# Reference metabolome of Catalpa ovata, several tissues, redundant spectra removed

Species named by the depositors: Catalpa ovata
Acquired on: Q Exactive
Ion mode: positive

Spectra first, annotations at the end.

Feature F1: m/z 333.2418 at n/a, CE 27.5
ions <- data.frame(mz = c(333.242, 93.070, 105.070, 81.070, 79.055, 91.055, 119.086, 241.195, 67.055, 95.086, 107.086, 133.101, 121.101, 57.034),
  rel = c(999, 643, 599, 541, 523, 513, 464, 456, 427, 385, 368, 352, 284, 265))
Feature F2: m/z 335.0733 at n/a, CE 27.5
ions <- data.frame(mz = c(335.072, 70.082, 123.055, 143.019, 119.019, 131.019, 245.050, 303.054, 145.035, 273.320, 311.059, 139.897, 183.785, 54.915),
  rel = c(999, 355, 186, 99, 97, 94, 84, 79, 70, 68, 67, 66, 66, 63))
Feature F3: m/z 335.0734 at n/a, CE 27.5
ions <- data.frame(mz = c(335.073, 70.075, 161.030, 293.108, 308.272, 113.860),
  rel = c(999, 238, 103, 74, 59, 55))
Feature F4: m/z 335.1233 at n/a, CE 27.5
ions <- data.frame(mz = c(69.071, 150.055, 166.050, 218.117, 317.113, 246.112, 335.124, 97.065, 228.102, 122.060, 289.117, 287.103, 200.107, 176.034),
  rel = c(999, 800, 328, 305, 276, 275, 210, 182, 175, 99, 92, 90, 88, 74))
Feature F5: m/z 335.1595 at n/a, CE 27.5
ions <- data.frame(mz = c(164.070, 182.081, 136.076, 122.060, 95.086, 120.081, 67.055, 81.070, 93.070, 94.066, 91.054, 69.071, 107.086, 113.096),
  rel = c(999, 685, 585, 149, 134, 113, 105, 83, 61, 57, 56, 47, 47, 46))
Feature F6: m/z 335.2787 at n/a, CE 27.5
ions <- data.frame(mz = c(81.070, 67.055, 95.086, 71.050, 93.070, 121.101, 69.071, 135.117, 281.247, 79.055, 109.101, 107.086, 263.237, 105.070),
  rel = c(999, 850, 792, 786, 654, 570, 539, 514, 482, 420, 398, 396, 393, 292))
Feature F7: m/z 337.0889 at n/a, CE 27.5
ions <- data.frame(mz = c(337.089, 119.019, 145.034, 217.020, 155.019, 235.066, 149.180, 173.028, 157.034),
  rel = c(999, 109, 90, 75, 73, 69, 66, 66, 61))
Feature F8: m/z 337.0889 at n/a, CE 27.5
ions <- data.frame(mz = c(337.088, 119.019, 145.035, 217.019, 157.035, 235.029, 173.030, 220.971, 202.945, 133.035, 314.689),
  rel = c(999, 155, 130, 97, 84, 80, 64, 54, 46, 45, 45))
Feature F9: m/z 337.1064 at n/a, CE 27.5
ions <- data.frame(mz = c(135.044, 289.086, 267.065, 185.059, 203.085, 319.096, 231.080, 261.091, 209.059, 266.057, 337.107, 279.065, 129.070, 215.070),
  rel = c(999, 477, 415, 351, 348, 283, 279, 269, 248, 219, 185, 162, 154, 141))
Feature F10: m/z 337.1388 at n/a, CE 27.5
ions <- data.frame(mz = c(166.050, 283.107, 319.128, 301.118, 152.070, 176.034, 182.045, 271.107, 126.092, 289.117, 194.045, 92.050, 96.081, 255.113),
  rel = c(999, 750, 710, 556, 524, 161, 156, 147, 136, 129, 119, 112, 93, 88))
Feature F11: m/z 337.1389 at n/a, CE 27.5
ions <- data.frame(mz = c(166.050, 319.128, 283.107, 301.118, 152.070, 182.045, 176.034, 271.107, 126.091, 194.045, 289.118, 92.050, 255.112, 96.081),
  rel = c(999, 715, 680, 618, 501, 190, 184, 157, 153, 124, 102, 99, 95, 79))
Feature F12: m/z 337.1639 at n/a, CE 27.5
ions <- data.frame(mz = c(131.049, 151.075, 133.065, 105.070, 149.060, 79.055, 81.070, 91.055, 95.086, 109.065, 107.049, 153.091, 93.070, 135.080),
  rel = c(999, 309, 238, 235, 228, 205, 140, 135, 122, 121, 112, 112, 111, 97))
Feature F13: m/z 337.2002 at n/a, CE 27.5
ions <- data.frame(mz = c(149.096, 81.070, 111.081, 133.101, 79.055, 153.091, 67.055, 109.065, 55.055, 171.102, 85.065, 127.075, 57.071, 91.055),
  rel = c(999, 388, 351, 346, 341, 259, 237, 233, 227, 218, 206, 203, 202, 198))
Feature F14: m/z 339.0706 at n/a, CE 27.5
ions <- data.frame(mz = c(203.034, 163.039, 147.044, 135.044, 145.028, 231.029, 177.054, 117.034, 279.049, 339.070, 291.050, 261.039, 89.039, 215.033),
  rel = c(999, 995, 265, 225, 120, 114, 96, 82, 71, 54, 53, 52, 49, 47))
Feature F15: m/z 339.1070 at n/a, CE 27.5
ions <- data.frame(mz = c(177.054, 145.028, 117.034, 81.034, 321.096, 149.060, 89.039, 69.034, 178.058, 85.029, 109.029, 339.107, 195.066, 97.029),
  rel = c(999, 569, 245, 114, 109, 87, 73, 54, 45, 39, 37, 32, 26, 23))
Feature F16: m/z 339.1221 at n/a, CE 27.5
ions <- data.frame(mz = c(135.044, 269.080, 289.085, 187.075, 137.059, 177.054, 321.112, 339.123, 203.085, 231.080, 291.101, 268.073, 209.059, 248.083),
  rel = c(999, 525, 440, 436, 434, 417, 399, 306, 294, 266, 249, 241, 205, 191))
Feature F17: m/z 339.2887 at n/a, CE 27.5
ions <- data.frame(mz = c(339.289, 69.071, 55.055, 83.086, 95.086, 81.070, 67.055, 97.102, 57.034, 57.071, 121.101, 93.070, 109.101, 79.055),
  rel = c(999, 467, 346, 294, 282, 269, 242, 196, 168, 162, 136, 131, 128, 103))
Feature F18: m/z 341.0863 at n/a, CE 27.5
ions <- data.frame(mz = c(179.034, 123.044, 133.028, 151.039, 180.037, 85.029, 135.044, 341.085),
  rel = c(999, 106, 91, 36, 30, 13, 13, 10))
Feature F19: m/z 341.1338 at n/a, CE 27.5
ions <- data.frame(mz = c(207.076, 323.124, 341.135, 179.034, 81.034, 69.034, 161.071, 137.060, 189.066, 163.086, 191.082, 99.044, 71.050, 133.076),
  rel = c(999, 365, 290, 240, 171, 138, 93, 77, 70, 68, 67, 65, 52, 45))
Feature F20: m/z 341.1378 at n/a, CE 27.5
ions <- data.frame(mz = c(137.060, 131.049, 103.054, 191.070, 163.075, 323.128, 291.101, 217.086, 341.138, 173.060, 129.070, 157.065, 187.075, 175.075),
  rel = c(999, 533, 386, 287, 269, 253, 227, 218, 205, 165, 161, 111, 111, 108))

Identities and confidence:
F1 (333.2418): Composition C21H33O3+; not identified further.
Fragment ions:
  333.242: C21H33O3+ precursor
  241.195: C18H25+ loss of C3H8O3
  133.101: C10H13+
  121.101: C9H13+
  119.086: C9H11+
  107.086: C8H11+
  105.070: C8H9+
  95.086: C7H11+
  93.070: C7H9+
  91.055: C7H7+
  81.070: C6H9+
  79.055: C6H7+
  67.055: C5H7+
  57.034: C3H5O+
F2 (335.0733): No confident match or formula.
F3 (335.0734): No annotation.
F4 (335.1233): Composition C16H19N2O6+; not identified further.
Fragment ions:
  335.124: C16H19N2O6+ precursor
  317.113: C16H17N2O5+ loss of H2O
  287.103: C15H15N2O4+ loss of CH4O2
  246.112: C14H16NO3+ loss of C2H3NO3
  228.102: C14H14NO2+ loss of C2H5NO4
  218.117: C13H16NO2+ loss of C3H3NO4
  200.107: C13H14NO+ loss of C3H5NO5
  176.034: C9H6NO3+ loss of C7H13NO3
  166.050: C8H8NO3+ loss of C8H11NO3
  150.055: C8H8NO2+ loss of C8H11NO4
  122.060: C7H8NO+
  97.065: C6H9O+
  69.071: C5H9+
F5 (335.1595): Level 4: C17H22N2O5 | [M+H]+.
Fragment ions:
  182.081: C9H12NO3+ loss of C8H11NO2
  164.070: C9H10NO2+ loss of C8H13NO3
  136.076: C8H10NO+ loss of C9H13NO4
  122.060: C7H8NO+
  120.081: C8H10N+
  113.096: C7H13O+
  107.086: C8H11+
  95.086: C7H11+
  94.066: C6H8N+
  93.070: C7H9+
  91.054: C7H7+
  81.070: C6H9+
  69.071: C5H9+
  67.055: C5H7+
F6 (335.2787): C18H39O5+; most likely C18H38O5 as [M+H]+. No structure assigned.
Fragment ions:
  281.247: C18H33O2+ loss of 3 H2O
  263.237: C18H31O+ loss of H8O4
  135.117: C10H15+
  121.101: C9H13+
  109.101: C8H13+
  107.086: C8H11+
  105.070: C8H9+
  95.086: C7H11+
  93.070: C7H9+
  81.070: C6H9+
  79.055: C6H7+
  71.050: C4H7O+
  69.071: C5H9+
  67.055: C5H7+
F7 (337.0889): Unknown.
F8 (337.0889): Not annotated.
F9 (337.1064): Sesamin, C20H18O6, [M+H-H2O]+, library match (level 2). SMILES c1cc2c(cc1C1OCC3C(c4ccc5c(c4)OCO5)OCC13)OCO2.
Fragment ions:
  337.107: C20H17O5+ precursor
  319.096: C20H15O4+ loss of H2O
  289.086: C19H13O3+ loss of CH4O2
  279.065: C17H11O4+ loss of C3H6O
  267.065: C16H11O4+ loss of C4H6O
  266.057: C16H10O4+•
  261.091: C18H13O2+ loss of C2H4O3
  231.080: C17H11O+ loss of C3H6O4
  215.070: C13H11O3+ loss of C7H6O2
  209.059: C14H9O2+ loss of C6H8O3
  203.085: C16H11+ loss of C4H6O5
  185.059: C12H9O2+ loss of C8H8O3
  135.044: C8H7O2+
  129.070: C10H9+
F10 (337.1388): C16H21N2O6+; most likely C16H20N2O6 as [M+H]+. No structure assigned.
Fragment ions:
  319.128: C16H19N2O5+ loss of H2O
  301.118: C16H17N2O4+ loss of 2 H2O
  283.107: C16H15N2O3+ loss of 3 H2O
  271.107: C15H15N2O3+ loss of CH6O3
  255.113: C15H15N2O2+ loss of CH6O4
  194.045: C9H8NO4+ loss of C7H13NO2
  182.045: C8H8NO4+ loss of C8H13NO2
  176.034: C9H6NO3+ loss of C7H15NO3
  166.050: C8H8NO3+ loss of C8H13NO3
  152.070: C8H10NO2+ loss of C8H11NO4
  126.092: C7H12NO+
  96.081: C6H10N+
  92.050: C6H6N+
F11 (337.1389): C16H21N2O6+; most likely C16H20N2O6 as [M+H]+. No structure assigned.
Fragment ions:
  319.128: C16H19N2O5+ loss of H2O
  301.118: C16H17N2O4+ loss of 2 H2O
  289.118: C15H17N2O4+ loss of CH4O2
  283.107: C16H15N2O3+ loss of 3 H2O
  271.107: C15H15N2O3+ loss of CH6O3
  255.112: C15H15N2O2+ loss of CH6O4
  194.045: C9H8NO4+ loss of C7H13NO2
  182.045: C8H8NO4+ loss of C8H13NO2
  176.034: C9H6NO3+ loss of C7H15NO3
  166.050: C8H8NO3+ loss of C8H13NO3
  152.070: C8H10NO2+ loss of C8H11NO4
  126.091: C7H12NO+
  96.081: C6H10N+
  92.050: C6H6N+
F12 (337.1639): Composition C18H25O6+; not identified further.
Fragment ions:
  153.091: C9H13O2+ loss of C9H12O4
  151.075: C9H11O2+ loss of C9H14O4
  149.060: C9H9O2+ loss of C9H16O4
  135.080: C9H11O+
  133.065: C9H9O+
  131.049: C9H7O+
  109.065: C7H9O+
  107.049: C7H7O+
  105.070: C8H9+
  95.086: C7H11+
  93.070: C7H9+
  91.055: C7H7+
  81.070: C6H9+
  79.055: C6H7+
F13 (337.2002): C19H29O5+; most likely C19H28O5 as [M+H]+. No structure assigned.
Fragment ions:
  171.102: C9H15O3+ loss of C10H14O2
  153.091: C9H13O2+ loss of C10H16O3
  149.096: C10H13O+ loss of C9H16O4
  133.101: C10H13+
  127.075: C7H11O2+
  111.081: C7H11O+
  109.065: C7H9O+
  91.055: C7H7+
  85.065: C5H9O+
  81.070: C6H9+
  79.055: C6H7+
  67.055: C5H7+
  57.071: C4H9+
  55.055: C4H7+
F14 (339.0706): C15H15O9+; most likely C15H14O9 as [M+H]+. No structure assigned.
Fragment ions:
  339.070: C15H15O9+ precursor
  291.050: C14H11O7+ loss of CH4O2
  261.039: C13H9O6+ loss of C2H6O3
  231.029: C12H7O5+ loss of C3H8O4
  215.033: C12H7O4+ loss of C3H8O5
  203.034: C11H7O4+ loss of C4H8O5
  177.054: C10H9O3+ loss of C5H6O6
  163.039: C9H7O3+ loss of C6H8O6
  147.044: C9H7O2+ loss of C6H8O7
  145.028: C9H5O2+ loss of C6H10O7
  135.044: C8H7O2+
  117.034: C8H5O+
  89.039: C7H5+
F15 (339.1070): Composition C16H19O8+; not identified further. Class: Cinnamic acids and derivatives.
Fragment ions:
  339.107: C16H19O8+ precursor
  321.096: C16H17O7+ loss of H2O
  177.054: C10H9O3+ loss of C6H10O5
  149.060: C9H9O2+ loss of C7H10O6
  145.028: C9H5O2+ loss of C7H14O6
  117.034: C8H5O+
  89.039: C7H5+
  81.034: C5H5O+
  69.034: C4H5O+
F16 (339.1221): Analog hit: Sesamin | c1cc2c(cc1C1OCC3C(c4ccc5c(c4)OCO5)OCC13)OCO2 | [M+H-H2O]+ | delta +2.0157 | +H2. That gives C20H19O5+. Treat the relationship as a lead only.
Fragment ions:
  339.123: C20H19O5+ precursor
  321.112: C20H17O4+ loss of H2O
  291.101: C19H15O3+ loss of CH4O2
  289.085: C19H13O3+ loss of CH6O2
  269.080: C16H13O4+ loss of C4H6O
  268.073: C16H12O4+•
  248.083: C17H12O2+•
  231.080: C17H11O+ loss of C3H8O4
  209.059: C14H9O2+ loss of C6H10O3
  203.085: C16H11+ loss of C4H8O5
  187.075: C12H11O2+ loss of C8H8O3
  177.054: C10H9O3+ loss of C10H10O2
  137.059: C8H9O2+
  135.044: C8H7O2+
F17 (339.2887): C21H39O3+; most likely C21H40O4 as [M+H-H2O]+. No structure assigned.
Fragment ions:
  339.289: C21H39O3+ precursor
  121.101: C9H13+
  109.101: C8H13+
  97.102: C7H13+
  95.086: C7H11+
  93.070: C7H9+
  83.086: C6H11+
  81.070: C6H9+
  79.055: C6H7+
  69.071: C5H9+
  67.055: C5H7+
  57.071: C4H9+
  57.034: C3H5O+
  55.055: C4H7+
F18 (341.0863): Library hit: Esculin; C15H16O9; [M+H]+; O=c1ccc2cc(OC3OC(CO)C(O)C(O)C3O)c(O)cc2o1. The isomer Cichoriin (O=c1ccc2cc(O)c(OC3OC(CO)C(O)C(O)C3O)cc2o1) fits about as well.
Fragment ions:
  341.085: C15H17O9+ precursor
  179.034: C9H7O4+ loss of C6H10O5
  151.039: C8H7O3+ loss of C7H10O6
  135.044: C8H7O2+
  133.028: C8H5O2+
  123.044: C7H7O2+
  85.029: C4H5O2+
F19 (341.1338): C15H21N2O7+; most likely C15H20N2O7 as [M+H]+. No structure assigned.
Fragment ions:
  341.135: C15H21N2O7+ precursor
  323.124: C15H19N2O6+ loss of H2O
  207.076: C10H11N2O3+ loss of C5H10O4
  191.082: C10H11N2O2+ loss of C5H10O5
  189.066: C10H9N2O2+ loss of C5H12O5
  179.034: C9H7O4+ loss of C6H14N2O3
  163.086: C9H11N2O+ loss of C6H10O6
  161.071: C9H9N2O+ loss of C6H12O6
  137.060: C8H9O2+
  133.076: C8H9N2+
  99.044: C5H7O2+
  81.034: C5H5O+
  71.050: C4H7O+
  69.034: C4H5O+
F20 (341.1378): Level 3: related to the [M+H]+ ion of Cyclovalone, COc1cc(C=C2CCCC(=Cc3ccc(O)c(OC)c3)C2=O)ccc1O, with -C2H2 (-26.0157 Da). That gives C20H20O5 ([M+H]+). Reads as C2H2 fewer. The link is tentative.
Fragment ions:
  341.138: C20H21O5+ precursor
  323.128: C20H19O4+ loss of H2O
  291.101: C19H15O3+ loss of CH6O2
  217.086: C13H13O3+ loss of C7H8O2
  191.070: C11H11O3+ loss of C9H10O2
  187.075: C12H11O2+ loss of C8H10O3
  175.075: C11H11O2+ loss of C9H10O3
  163.075: C10H11O2+ loss of C10H10O3
  157.065: C11H9O+ loss of C9H12O4
  137.060: C8H9O2+
  131.049: C9H7O+
  129.070: C10H9+
  103.054: C8H7+
